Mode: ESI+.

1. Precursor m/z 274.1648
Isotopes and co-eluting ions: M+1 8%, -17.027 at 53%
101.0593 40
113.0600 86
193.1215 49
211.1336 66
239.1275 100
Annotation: Composition C13H24NO5+; not identified further. Estimated probability 0.98. Retention 366 s. CE 30.
Annotated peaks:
  239.1275 C13H19O4+ (loss of H2O + NH3)
  193.1215 C12H17O2+ (loss of CH7NO3)
  113.0600 C6H9O2+ (loss of C7H15NO3)
  101.0593 C5H9O2+ (loss of C8H15NO3)

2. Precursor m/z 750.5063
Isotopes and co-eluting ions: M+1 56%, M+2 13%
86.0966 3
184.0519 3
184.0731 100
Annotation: phosphatidylcholine; PC 34:6; C42H72NO8P; [M+H]+. Retention 367 s. CE 30.
Annotated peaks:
  184.0731 C5H15NO4P+

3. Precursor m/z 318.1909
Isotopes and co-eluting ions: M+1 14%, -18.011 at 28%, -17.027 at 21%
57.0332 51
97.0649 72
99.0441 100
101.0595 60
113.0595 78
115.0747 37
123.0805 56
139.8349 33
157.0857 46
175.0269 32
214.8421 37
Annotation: Ion formula probably C15H28NO6+. Estimated probability 0.87. Retention 368 s. CE 30.
Annotated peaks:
  157.0857 C8H13O3+ (loss of C7H15NO3)
  123.0805 C8H11O+ (loss of C7H17NO5)
  115.0747 C6H11O2+
  113.0595 C6H9O2+
  101.0595 C5H9O2+
  99.0441 C5H7O2+
  97.0649 C6H9O+
  57.0332 C3H5O+

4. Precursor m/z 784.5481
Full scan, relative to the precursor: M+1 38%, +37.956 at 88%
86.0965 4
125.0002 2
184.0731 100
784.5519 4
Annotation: Ion formula probably C43H79NO9P+. Retention 368 s. CE 30.
Annotated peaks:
  784.5519 C43H79NO9P+ (precursor)
  184.0731 C5H15NO4P+

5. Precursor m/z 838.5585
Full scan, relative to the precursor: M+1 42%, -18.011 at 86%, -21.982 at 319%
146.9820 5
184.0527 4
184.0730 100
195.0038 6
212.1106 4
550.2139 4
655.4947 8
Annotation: Composition C44H82NNaO10P+; not identified further. This ion alone may not settle the call. Estimated probability 0.91. Retention 368 s. CE 30.
Annotated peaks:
  146.9820 C2H5NaO4P+

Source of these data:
Species: Caenorhabditis elegans
Mass spectrometer: Thermo Orbitrap ID-X Tribrid
Method: positive mode lipidomics, C18
Genotype: osm-8(dr170) mutant
Time: day 1 adult
Medium: NGM plates with OP50, 51 mM NaCl
Material: whole worms (day 1 adults)
Run details: sample source: C.Elegans tissue
Data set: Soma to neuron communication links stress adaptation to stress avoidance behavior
